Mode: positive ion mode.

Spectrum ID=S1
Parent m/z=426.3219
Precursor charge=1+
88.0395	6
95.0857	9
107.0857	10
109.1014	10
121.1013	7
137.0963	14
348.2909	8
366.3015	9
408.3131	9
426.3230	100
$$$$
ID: The ion is C24H44NO5+. Confidence 1.00. Elutes at 7.9 min.
Peak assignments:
88.0395: C3H6NO2+
95.0857: C7H11+
107.0857: C8H11+
109.1014: C8H13+
121.1013: C9H13+
137.0963: C9H13O+
348.2909: C22H38NO2+ (loss of C2H6O3)
366.3015: C22H40NO3+ (loss of C2H4O2)
426.3230: C24H44NO5+ (precursor)

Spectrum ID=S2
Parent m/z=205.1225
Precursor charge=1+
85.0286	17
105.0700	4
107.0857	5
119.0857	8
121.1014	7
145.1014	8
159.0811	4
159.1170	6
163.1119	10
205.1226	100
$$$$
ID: The ion is C13H17O2+. Confidence 1.00. Elutes at 7.9 min.
Peak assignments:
85.0286: C4H5O2+
105.0700: C8H9+
107.0857: C8H11+ (loss of C5H6O2)
119.0857: C9H11+ (loss of C4H6O2)
121.1014: C9H13+ (loss of C4H4O2)
159.0811: C11H11O+ (loss of C2H6O)
159.1170: C12H15+ (loss of CH2O2)
163.1119: C11H15O+ (loss of C2H2O)
205.1226: C13H17O2+ (precursor)

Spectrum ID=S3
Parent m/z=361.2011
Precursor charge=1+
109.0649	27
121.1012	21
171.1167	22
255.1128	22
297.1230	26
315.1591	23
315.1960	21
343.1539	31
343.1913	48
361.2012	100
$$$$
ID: The ion is C21H29O5+. Confidence 1.00. Elutes at 8.0 min.
Peak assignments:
109.0649: C7H9O+
121.1012: C9H13+
171.1167: C13H15+
315.1591: C19H23O4+ (loss of C2H6O)
315.1960: C20H27O3+ (loss of CH2O2)
343.1913: C21H27O4+ (loss of H2O)
361.2012: C21H29O5+ (precursor)

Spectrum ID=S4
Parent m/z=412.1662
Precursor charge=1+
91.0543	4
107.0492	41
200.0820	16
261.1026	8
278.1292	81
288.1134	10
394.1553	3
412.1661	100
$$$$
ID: [M+H]+, C25H21N3O3, O=C(Cc1ccc(O)cc1)Nc1ncc(-c2ccc(O)cc2)nc1Cc1ccccc1, Coelenteramide [level 2]. Class: Benzenoids > Benzene and substituted derivatives. Elutes at 8.0 min.
Peak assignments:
91.0543: C7H7+ benzyl/tropylium
107.0492: C7H7O+ hydroxybenzyl
200.0820: C11H10N3O+
261.1026: C17H13N2O+
278.1292: C17H16N3O+
288.1134: C18H14N3O+
394.1553: C25H20N3O2+ (loss of H2O)
412.1661: C25H22N3O3+ (precursor)

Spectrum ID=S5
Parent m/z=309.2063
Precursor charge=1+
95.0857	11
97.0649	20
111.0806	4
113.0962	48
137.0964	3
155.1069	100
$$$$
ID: The ion is C18H29O4+. Confidence 1.00. Elutes at 7.9 min.
Peak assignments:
95.0857: C7H11+
97.0649: C6H9O+
111.0806: C7H11O+
113.0962: C7H13O+
155.1069: C9H15O2+

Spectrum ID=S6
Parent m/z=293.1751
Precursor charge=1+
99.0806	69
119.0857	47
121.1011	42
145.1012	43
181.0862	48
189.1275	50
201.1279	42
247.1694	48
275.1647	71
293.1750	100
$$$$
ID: The ion is C17H25O4+. Confidence 1.00. Elutes at 8.1 min.
Peak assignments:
99.0806: C6H11O+
119.0857: C9H11+
121.1011: C9H13+
181.0862: C10H13O3+
189.1275: C13H17O+
201.1279: C14H17O+ (loss of C3H8O3)
247.1694: C16H23O2+ (loss of CH2O2)
275.1647: C17H23O3+ (loss of H2O)
293.1750: C17H25O4+ (precursor)

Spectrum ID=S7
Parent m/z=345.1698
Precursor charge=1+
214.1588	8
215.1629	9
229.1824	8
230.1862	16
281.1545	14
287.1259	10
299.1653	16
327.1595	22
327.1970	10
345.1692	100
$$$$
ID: The ion is C20H25O5+. Confidence 1.00. Elutes at 7.6 min.
Peak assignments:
281.1545: C19H21O2+ (loss of CH2O2 + H2O)
299.1653: C19H23O3+ (loss of CH2O2)
327.1595: C20H23O4+ (loss of H2O)
345.1692: C20H25O5+ (precursor)

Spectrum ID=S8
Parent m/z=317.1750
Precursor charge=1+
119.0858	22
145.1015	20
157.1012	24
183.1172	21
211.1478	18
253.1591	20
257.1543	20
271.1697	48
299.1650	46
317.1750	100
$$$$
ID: The ion is C19H25O4+. Confidence 1.00. Elutes at 7.8 min.
Peak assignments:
119.0858: C9H11+
157.1012: C12H13+
183.1172: C14H15+
211.1478: C16H19+
253.1591: C18H21O+ (loss of CH2O2 + H2O)
257.1543: C17H21O2+ (loss of C2H4O2)
271.1697: C18H23O2+ (loss of CH2O2)
299.1650: C19H23O3+ (loss of H2O)
317.1750: C19H25O4+ (precursor)

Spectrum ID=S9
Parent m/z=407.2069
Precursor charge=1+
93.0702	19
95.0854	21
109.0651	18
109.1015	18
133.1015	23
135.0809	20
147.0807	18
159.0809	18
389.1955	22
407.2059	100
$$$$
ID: Ion C22H31O7+, likely [M+H]+ of C22H30O7; structure open. Likely class: Prenol lipids. Confidence 0.86. Elutes at 8.1 min.
Peak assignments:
93.0702: C7H9+
95.0854: C7H11+
109.0651: C7H9O+
109.1015: C8H13+
135.0809: C9H11O+
147.0807: C10H11O+
159.0809: C11H11O+
389.1955: C22H29O6+ (loss of H2O)
407.2059: C22H31O7+ (precursor)

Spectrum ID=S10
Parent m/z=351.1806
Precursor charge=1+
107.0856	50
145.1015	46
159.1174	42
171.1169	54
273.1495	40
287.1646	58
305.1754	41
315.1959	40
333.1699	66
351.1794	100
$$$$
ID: Ion C19H27O6+, likely [M+H]+ of C19H26O6; structure open. Confidence 0.86. Elutes at 8.1 min.
Peak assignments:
107.0856: C8H11+
159.1174: C12H15+
171.1169: C13H15+
273.1495: C17H21O3+ (loss of C2H6O3)
287.1646: C18H23O3+ (loss of CH2O2 + H2O)
305.1754: C18H25O4+ (loss of CH2O2)
333.1699: C19H25O5+ (loss of H2O)
351.1794: C19H27O6+ (precursor)

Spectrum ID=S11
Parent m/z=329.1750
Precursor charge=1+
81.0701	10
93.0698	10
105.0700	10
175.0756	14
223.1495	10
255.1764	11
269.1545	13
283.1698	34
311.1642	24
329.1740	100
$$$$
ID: Tentative composition C20H25O4+. Confidence 0.87. Elutes at 8.1 min.
Peak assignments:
81.0701: C6H9+
93.0698: C7H9+
105.0700: C8H9+
175.0756: C11H11O2+
269.1545: C18H21O2+ (loss of C2H4O2)
283.1698: C19H23O2+ (loss of CH2O2)
311.1642: C20H23O3+ (loss of H2O)
329.1740: C20H25O4+ (precursor)

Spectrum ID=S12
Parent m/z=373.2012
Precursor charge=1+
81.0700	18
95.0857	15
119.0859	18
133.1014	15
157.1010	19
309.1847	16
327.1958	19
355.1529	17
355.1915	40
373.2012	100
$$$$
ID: The ion is C22H29O5+. Confidence 1.00. Elutes at 7.8 min.
Peak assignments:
81.0700: C6H9+
95.0857: C7H11+
119.0859: C9H11+
157.1010: C12H13+
309.1847: C21H25O2+ (loss of CH2O2 + H2O)
327.1958: C21H27O3+ (loss of CH2O2)
355.1915: C22H27O4+ (loss of H2O)
373.2012: C22H29O5+ (precursor)

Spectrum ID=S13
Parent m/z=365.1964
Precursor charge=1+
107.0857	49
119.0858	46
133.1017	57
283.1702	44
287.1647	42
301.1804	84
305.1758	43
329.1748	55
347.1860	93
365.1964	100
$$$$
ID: Ion C20H29O6+, likely [M+H]+ of C20H28O6; structure open. Confidence 0.95. Elutes at 7.7 min.
Peak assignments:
107.0857: C8H11+
119.0858: C9H11+
283.1702: C19H23O2+ (loss of CH6O4)
287.1647: C18H23O3+ (loss of C2H6O3)
301.1804: C19H25O3+ (loss of CH2O2 + H2O)
305.1758: C18H25O4+ (loss of C2H4O2)
329.1748: C20H25O4+ (loss of 2 H2O)
347.1860: C20H27O5+ (loss of H2O)
365.1964: C20H29O6+ (precursor)

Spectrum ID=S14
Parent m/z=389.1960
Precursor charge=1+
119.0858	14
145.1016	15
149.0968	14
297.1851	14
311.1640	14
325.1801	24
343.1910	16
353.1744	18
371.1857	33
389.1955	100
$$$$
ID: The ion is C22H29O6+. Confidence 1.00. Elutes at 7.8 min.
Peak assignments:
119.0858: C9H11+
149.0968: C10H13O+
297.1851: C20H25O2+ (loss of C2H4O4)
311.1640: C20H23O3+ (loss of C2H6O3)
325.1801: C21H25O3+ (loss of CH2O2 + H2O)
343.1910: C21H27O4+ (loss of CH2O2)
353.1744: C22H25O4+ (loss of 2 H2O)
371.1857: C22H27O5+ (loss of H2O)
389.1955: C22H29O6+ (precursor)

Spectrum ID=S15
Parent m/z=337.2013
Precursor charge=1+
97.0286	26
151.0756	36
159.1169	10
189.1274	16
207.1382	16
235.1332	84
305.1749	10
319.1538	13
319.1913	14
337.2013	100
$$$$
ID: The ion is C19H29O5+. Confidence 1.00. Elutes at 7.9 min.
Peak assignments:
97.0286: C5H5O2+
151.0756: C9H11O2+
159.1169: C12H15+
189.1274: C13H17O+
207.1382: C13H19O2+
235.1332: C14H19O3+
305.1749: C18H25O4+ (loss of CH4O)
319.1913: C19H27O4+ (loss of H2O)
337.2013: C19H29O5+ (precursor)

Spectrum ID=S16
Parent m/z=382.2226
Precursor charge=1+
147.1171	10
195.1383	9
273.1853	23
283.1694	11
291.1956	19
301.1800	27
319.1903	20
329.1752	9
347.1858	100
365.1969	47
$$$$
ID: Ion C20H32NO6+, likely [M+NH4]+ of C20H28O6; structure open. Confidence 0.99. Elutes at 8.1 min.
Peak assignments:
147.1171: C11H15+
195.1383: C12H19O2+
273.1853: C18H25O2+
283.1694: C19H23O2+ (loss of CH9NO4)
291.1956: C18H27O3+ (loss of C2H5NO3)
301.1800: C19H25O3+ (loss of CH7NO3)
319.1903: C19H27O4+ (loss of CH5NO2)
329.1752: C20H25O4+ (loss of 2 H2O + NH3)
347.1858: C20H27O5+ (loss of H2O + NH3)
365.1969: C20H29O6+ (loss of NH3)

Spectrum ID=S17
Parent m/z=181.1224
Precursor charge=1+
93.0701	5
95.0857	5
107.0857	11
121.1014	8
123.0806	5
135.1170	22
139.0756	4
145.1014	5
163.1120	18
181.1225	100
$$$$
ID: [M+H]+, C11H16O2, CC1(C)CCCC2(C)OC(=O)C=C12, Dihydroactinidiolide [level 2]. (Organoheterocyclic compounds > Benzofurans). Elutes at 7.9 min.
Peak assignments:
93.0701: C7H9+ (loss of C4H8O2)
95.0857: C7H11+ (loss of C4H6O2)
107.0857: C8H11+ (loss of C3H6O2)
121.1014: C9H13+ (loss of C2H4O2)
123.0806: C8H11O+ (loss of C3H6O)
135.1170: C10H15+ (loss of CH2O2)
139.0756: C8H11O2+ (loss of C3H6)
163.1120: C11H15O+ (loss of H2O)
181.1225: C11H17O2+ (precursor)

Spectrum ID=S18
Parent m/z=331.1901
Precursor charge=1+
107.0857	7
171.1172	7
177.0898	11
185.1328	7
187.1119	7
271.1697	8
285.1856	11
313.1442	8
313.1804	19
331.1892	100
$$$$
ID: The ion is C20H27O4+. Confidence 0.99. Elutes at 7.9 min.
Peak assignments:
107.0857: C8H11+
171.1172: C13H15+
185.1328: C14H17+
187.1119: C13H15O+
271.1697: C18H23O2+ (loss of C2H4O2)
285.1856: C19H25O2+ (loss of CH2O2)
313.1804: C20H25O3+ (loss of H2O)
331.1892: C20H27O4+ (precursor)

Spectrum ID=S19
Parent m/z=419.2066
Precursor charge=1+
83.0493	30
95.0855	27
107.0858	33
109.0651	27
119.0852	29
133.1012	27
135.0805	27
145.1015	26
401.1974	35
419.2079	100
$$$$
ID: The ion is C23H31O7+. Confidence 0.99. Elutes at 7.7 min.
Peak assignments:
83.0493: C5H7O+
95.0855: C7H11+
107.0858: C8H11+
109.0651: C7H9O+
119.0852: C9H11+
135.0805: C9H11O+
401.1974: C23H29O6+ (loss of H2O)
419.2079: C23H31O7+ (precursor)

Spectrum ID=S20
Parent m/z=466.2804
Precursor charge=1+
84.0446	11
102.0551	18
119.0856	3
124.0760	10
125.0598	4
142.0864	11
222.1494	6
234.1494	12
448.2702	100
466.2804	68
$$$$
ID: The ion is C25H40NO7+. Confidence 1.00. Elutes at 7.9 min.
Peak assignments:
84.0446: C4H6NO+
102.0551: C4H8NO2+
124.0760: C7H10NO+
125.0598: C7H9O2+
142.0864: C7H12NO2+
222.1494: C13H20NO2+
234.1494: C14H20NO2+
448.2702: C25H38NO6+ (loss of H2O)
466.2804: C25H40NO7+ (precursor)

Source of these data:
Source given for the study: environmental samples
Acquired on: Q Exactive
Study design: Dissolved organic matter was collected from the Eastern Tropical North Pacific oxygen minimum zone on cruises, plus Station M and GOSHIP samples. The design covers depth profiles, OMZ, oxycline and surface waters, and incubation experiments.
Extract: solid phase extraction (PPL), methanol
Material: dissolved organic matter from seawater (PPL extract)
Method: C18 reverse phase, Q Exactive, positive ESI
Dataset: Lab ETNP 2017 and 2018
